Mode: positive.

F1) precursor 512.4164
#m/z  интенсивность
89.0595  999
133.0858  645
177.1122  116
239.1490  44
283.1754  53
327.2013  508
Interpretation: C26H58NO8+; most likely C26H54O8 as [M+NH4]+. No structure assigned. Retention time: 728 s.
Structure candidates for C26H54O8 [M+NH4]+, most likely first: Dodecylheptaglycol, CCCCCCCCCCCCOCCOCCOCCOCCOCCOCCOCCO 0.30; CCCCCCCCCCC(C)OCCOCCOCCOCCOCCOCCOCCO (in silico) 0.05; other 0.65
Assigned peaks: 327.2013 C14H31O8+; 283.1754 C12H27O7+; 239.1490 C10H23O6+; 177.1122 C8H17O4+; 133.0858 C6H13O3+; 89.0595 C4H9O2+

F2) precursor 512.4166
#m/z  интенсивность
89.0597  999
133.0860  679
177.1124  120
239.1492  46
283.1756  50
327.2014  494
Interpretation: C26H58NO8+; most likely C26H54O8 as [M+NH4]+. No structure assigned. Retention time: 721 s.
Structure candidates for C26H54O8 [M+NH4]+, most likely first: Dodecylheptaglycol, CCCCCCCCCCCCOCCOCCOCCOCCOCCOCCOCCO 0.30; CCCCCCCCCCC(C)OCCOCCOCCOCCOCCOCCOCCO (in silico) 0.05; other 0.65
Assigned peaks: 327.2014 C14H31O8+; 283.1756 C12H27O7+; 239.1492 C10H23O6+; 177.1124 C8H17O4+; 133.0860 C6H13O3+; 89.0597 C4H9O2+

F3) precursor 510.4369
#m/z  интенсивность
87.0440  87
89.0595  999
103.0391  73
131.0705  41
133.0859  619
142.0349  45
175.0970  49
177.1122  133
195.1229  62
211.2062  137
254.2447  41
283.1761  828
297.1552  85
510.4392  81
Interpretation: C27H60NO7+; most likely C27H56O7 as [M+NH4]+. No structure assigned. Retention time: 710 s.
Structure candidates for C27H56O7 [M+NH4]+, most likely first: CCCCCCCCCCCCCCCOCCOCCOCCOCCOCCOCCO 0.36; CCCCCCCCCCCCCC(C)OCCOCCOCCOCCOCCOCCO (in silico) 0.07; other 0.57
Assigned peaks: 510.4392 C27H60NO7+ (precursor); 211.2062 C14H27O+; 195.1229 C8H19O5+; 175.0970 C8H15O4+; 131.0705 C6H11O3+; 103.0391 C4H7O3+; 87.0440 C4H7O2+

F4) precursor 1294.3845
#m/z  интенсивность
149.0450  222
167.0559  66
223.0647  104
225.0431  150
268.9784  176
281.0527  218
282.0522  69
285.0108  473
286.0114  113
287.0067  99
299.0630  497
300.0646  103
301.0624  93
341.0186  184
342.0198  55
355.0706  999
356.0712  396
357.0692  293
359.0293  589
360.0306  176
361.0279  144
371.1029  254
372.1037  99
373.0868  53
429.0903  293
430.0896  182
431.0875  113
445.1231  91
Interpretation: No confident match or formula. Retention time: 727 s.

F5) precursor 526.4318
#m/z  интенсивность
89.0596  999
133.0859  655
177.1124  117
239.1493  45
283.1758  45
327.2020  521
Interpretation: C27H60NO8+; most likely C27H56O8 as [M+NH4]+. No structure assigned. Retention time: 722 s.
Structure candidates for C27H56O8 [M+NH4]+, most likely first: CCCCCCCCCCCCCOCCOCCOCCOCCOCCOCCOCCO 0.19; CCCCCCCCCCCC(C)OCCOCCOCCOCCOCCOCCOCCO (in silico) 0.10; other 0.71
Assigned peaks: 327.2020 C14H31O8+; 283.1758 C12H27O7+; 239.1493 C10H23O6+

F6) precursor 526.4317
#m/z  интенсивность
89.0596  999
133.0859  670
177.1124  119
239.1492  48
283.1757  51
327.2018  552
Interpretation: C27H60NO8+; most likely C27H56O8 as [M+NH4]+. No structure assigned. Class: Organooxygen compounds. Retention time: 726 s.
Structure candidates for C27H56O8 [M+NH4]+, most likely first: CCCCCCCCCCCCCOCCOCCOCCOCCOCCOCCOCCO 0.19; CCCCCCCCCCCC(C)OCCOCCOCCOCCOCCOCCOCCO (in silico) 0.10; other 0.71
Assigned peaks: 327.2018 C14H31O8+; 283.1757 C12H27O7+; 239.1492 C10H23O6+

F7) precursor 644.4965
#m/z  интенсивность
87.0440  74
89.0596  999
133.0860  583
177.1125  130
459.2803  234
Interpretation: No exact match. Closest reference: Polidocanol, CCCCCCCCCCCCOCCOCCOCCOCCOCCOCCOCCOCCOCCO ([M+NH4]+ 600.4681), shifted by +44.0262 (+C2H4O). That gives C32H66O11 ([M+NH4]+). The link is tentative. Retention time: 723 s.
Assigned peaks: 459.2803 C20H43O11+; 177.1125 C8H17O4+; 133.0860 C6H13O3+; 89.0596 C4H9O2+; 87.0440 C4H7O2+

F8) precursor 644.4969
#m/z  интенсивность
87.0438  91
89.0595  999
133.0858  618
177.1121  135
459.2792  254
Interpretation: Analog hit: Polidocanol | CCCCCCCCCCCCOCCOCCOCCOCCOCCOCCOCCOCCOCCO | [M+NH4]+ | delta +44.0262 | +C2H4O. So [M+NH4]+ of C32H66O11. Treat the relationship as a lead only. Retention time: 716 s.
Assigned peaks: 459.2792 C20H43O11+; 177.1121 C8H17O4+; 133.0858 C6H13O3+; 89.0595 C4H9O2+; 87.0438 C4H7O2+

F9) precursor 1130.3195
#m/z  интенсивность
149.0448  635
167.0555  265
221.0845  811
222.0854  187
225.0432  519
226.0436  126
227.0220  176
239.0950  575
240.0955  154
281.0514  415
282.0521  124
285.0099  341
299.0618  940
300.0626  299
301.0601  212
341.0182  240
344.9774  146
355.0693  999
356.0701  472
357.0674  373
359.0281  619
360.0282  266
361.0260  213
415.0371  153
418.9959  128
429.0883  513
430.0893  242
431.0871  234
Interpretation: Unknown. Retention time: 716 s.

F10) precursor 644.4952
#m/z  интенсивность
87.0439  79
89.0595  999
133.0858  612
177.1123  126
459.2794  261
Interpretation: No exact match. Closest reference: Polidocanol, CCCCCCCCCCCCOCCOCCOCCOCCOCCOCCOCCOCCOCCO ([M+NH4]+ 600.4681), shifted by +44.0262 (+C2H4O). Likely C32H66O11, observed as [M+NH4]+. The formula is firmer than the structure. Retention time: 728 s.
Assigned peaks: 459.2794 C20H43O11+; 177.1123 C8H17O4+; 133.0858 C6H13O3+; 89.0595 C4H9O2+; 87.0439 C4H7O2+

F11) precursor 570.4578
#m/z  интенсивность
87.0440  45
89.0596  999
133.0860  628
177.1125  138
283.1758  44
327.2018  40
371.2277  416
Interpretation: C29H64NO9+; most likely C29H60O9 as [M+NH4]+. No structure assigned. Class: Organooxygen compounds. Retention time: 722 s.
Structure candidates for C29H60O9 [M+NH4]+, most likely first: CCCCCCCCCCCC(C)OCCOCCOCCOCCOCCOCCOCCOCCO 0.26; CCCCCCCCCCCCCOCCOCCOCCOCCOCCOCCOCCOCCO 0.14; CCCCCCCCCCC(CC)OCCOCCOCCOCCOCCOCCOCCOCCO (in silico) 0.04; CCCCCCC(CCCCCC)OCCOCCOCCOCCOCCOCCOCCOCCO (in silico) 0.03; other 0.53
Assigned peaks: 371.2277 C16H35O9+; 327.2018 C14H31O8+; 283.1758 C12H27O7+; 177.1125 C8H17O4+; 133.0860 C6H13O3+; 89.0596 C4H9O2+; 87.0440 C4H7O2+

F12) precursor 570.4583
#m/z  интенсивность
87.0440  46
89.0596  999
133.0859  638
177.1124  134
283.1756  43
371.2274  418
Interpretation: C29H64NO9+; most likely C29H60O9 as [M+NH4]+. No structure assigned. Retention time: 718 s.
Structure candidates for C29H60O9 [M+NH4]+, most likely first: CCCCCCCCCCCC(C)OCCOCCOCCOCCOCCOCCOCCOCCO 0.26; CCCCCCCCCCCCCOCCOCCOCCOCCOCCOCCOCCOCCO 0.14; CCCCCCCCCCC(CC)OCCOCCOCCOCCOCCOCCOCCOCCO (in silico) 0.04; CCCCCCC(CCCCCC)OCCOCCOCCOCCOCCOCCOCCOCCO (in silico) 0.03; other 0.53
Assigned peaks: 371.2274 C16H35O9+; 283.1756 C12H27O7+; 177.1124 C8H17O4+; 133.0859 C6H13O3+; 89.0596 C4H9O2+; 87.0440 C4H7O2+

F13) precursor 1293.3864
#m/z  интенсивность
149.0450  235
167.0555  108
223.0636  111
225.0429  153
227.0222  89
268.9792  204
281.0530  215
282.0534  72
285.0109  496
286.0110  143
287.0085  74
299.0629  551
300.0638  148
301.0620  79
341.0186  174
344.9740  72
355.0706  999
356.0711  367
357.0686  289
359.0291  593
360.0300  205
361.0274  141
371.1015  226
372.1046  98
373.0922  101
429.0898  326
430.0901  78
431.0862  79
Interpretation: Not annotated. Retention time: 710 s.

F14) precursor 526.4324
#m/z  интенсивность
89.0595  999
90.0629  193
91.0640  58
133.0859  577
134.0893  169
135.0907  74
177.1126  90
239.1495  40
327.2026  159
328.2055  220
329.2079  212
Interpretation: C27H60NO8+; most likely C27H56O8 as [M+NH4]+. No structure assigned. Class: Organooxygen compounds. Retention time: 718 s.
Structure candidates for C27H56O8 [M+NH4]+, most likely first: CCCCCCCCCCCCCOCCOCCOCCOCCOCCOCCOCCO 0.18; CCCCCCCCCCCC(C)OCCOCCOCCOCCOCCOCCOCCO (in silico) 0.06; other 0.76
Assigned peaks: 239.1495 C10H23O6+

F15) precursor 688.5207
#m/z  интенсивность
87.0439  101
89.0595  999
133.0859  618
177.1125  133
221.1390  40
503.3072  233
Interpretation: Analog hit: Polidocanol | CCCCCCCCCCCCOCCOCCOCCOCCOCCOCCOCCOCCOCCO | [M+NH4]+ | delta +88.0524 | +C4H8O2. That gives C34H70O12 ([M+NH4]+). The scaffold is a hypothesis. Retention time: 709 s.
Assigned peaks: 503.3072 C22H47O12+; 221.1390 C10H21O5+; 177.1125 C8H17O4+; 133.0859 C6H13O3+; 89.0595 C4H9O2+; 87.0439 C4H7O2+

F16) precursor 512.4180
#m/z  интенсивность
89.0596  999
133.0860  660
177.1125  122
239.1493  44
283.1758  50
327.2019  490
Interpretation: C26H58NO8+; most likely C26H54O8 as [M+NH4]+. No structure assigned. Retention time: 716 s.
Structure candidates for C26H54O8 [M+NH4]+, most likely first: Dodecylheptaglycol, CCCCCCCCCCCCOCCOCCOCCOCCOCCOCCOCCO 0.30; CCCCCCCCCCC(C)OCCOCCOCCOCCOCCOCCOCCO (in silico) 0.05; other 0.65
Assigned peaks: 327.2019 C14H31O8+; 283.1758 C12H27O7+; 239.1493 C10H23O6+; 177.1125 C8H17O4+; 133.0860 C6H13O3+; 89.0596 C4H9O2+

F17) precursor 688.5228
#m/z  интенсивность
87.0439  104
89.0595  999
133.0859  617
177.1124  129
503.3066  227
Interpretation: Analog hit: Polidocanol | CCCCCCCCCCCCOCCOCCOCCOCCOCCOCCOCCOCCOCCO | [M+NH4]+ | delta +88.0524 | +C4H8O2. That gives C34H70O12 ([M+NH4]+). The link is tentative. Retention time: 723 s.
Assigned peaks: 503.3066 C22H47O12+; 177.1124 C8H17O4+; 133.0859 C6H13O3+; 89.0595 C4H9O2+; 87.0439 C4H7O2+

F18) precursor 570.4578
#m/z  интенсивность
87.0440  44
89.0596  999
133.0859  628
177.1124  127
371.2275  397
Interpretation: C29H64NO9+; most likely C29H60O9 as [M+NH4]+. No structure assigned. Retention time: 726 s.
Structure candidates for C29H60O9 [M+NH4]+, most likely first: CCCCCCCCCCCC(C)OCCOCCOCCOCCOCCOCCOCCOCCO 0.26; CCCCCCCCCCCCCOCCOCCOCCOCCOCCOCCOCCOCCO 0.14; CCCCCCCCCCC(CC)OCCOCCOCCOCCOCCOCCOCCOCCO (in silico) 0.04; CCCCCCC(CCCCCC)OCCOCCOCCOCCOCCOCCOCCOCCO (in silico) 0.03; other 0.53
Assigned peaks: 371.2275 C16H35O9+; 177.1124 C8H17O4+; 133.0859 C6H13O3+; 89.0596 C4H9O2+; 87.0440 C4H7O2+

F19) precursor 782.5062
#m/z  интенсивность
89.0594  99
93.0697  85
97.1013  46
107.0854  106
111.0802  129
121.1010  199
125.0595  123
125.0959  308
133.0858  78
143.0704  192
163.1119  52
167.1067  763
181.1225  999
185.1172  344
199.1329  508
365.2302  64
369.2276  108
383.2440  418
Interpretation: C42H68O12, seen as [M+NH4]+. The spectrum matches Dinactin, CCC1CC2CCC(O2)C(C)C(=O)OC(C)CC2CCC(O2)C(C)C(=O)OC(CC)CC2CCC(O2)C(C)C(=O)OC(C)CC2CCC(O2)C(C)C(=O)O1 (MSI level 2). Retention time: 711 s.
Assigned peaks: 383.2440 C21H35O6+; 369.2276 C20H33O6+; 199.1329 C11H19O3+; 185.1172 C10H17O3+; 181.1225 C11H17O2+; 167.1067 C10H15O2+; 163.1119 C11H15O+; 143.0704 C7H11O3+; 125.0959 C8H13O+; 121.1010 C9H13+; 111.0802 C7H11O+; 93.0697 C7H9+

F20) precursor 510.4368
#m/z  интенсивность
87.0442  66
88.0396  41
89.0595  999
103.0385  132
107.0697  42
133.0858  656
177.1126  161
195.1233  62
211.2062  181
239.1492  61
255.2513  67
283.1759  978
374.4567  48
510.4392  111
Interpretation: C27H60NO7+; most likely C27H56O7 as [M+NH4]+. No structure assigned. Retention time: 719 s.
Structure candidates for C27H56O7 [M+NH4]+, most likely first: CCCCCCCCCCCCCCCOCCOCCOCCOCCOCCOCCO 0.36; CCCCCCCCCCCCCC(C)OCCOCCOCCOCCOCCOCCO (in silico) 0.07; other 0.57
Assigned peaks: 510.4392 C27H60NO7+ (precursor); 283.1759 C12H27O7+; 239.1492 C10H23O6+; 211.2062 C14H27O+; 195.1233 C8H19O5+; 107.0697 C4H11O3+; 103.0385 C4H7O3+; 87.0442 C4H7O2+

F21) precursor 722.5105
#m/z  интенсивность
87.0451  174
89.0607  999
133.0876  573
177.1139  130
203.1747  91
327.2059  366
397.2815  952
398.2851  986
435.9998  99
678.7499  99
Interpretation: Unknown. Retention time: 716 s.

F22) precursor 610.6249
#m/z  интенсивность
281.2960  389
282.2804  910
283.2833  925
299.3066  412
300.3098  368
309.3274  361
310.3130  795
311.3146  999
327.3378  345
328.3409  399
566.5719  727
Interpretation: No annotation. Retention time: 726 s.

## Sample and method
Source: Amycolatopsis japonicum
Acquired on: Orbitrap ID-X
Preparation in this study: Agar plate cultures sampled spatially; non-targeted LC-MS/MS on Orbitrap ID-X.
Genotype: EDDS gene deletion mutant
Setting: agar plate
Title: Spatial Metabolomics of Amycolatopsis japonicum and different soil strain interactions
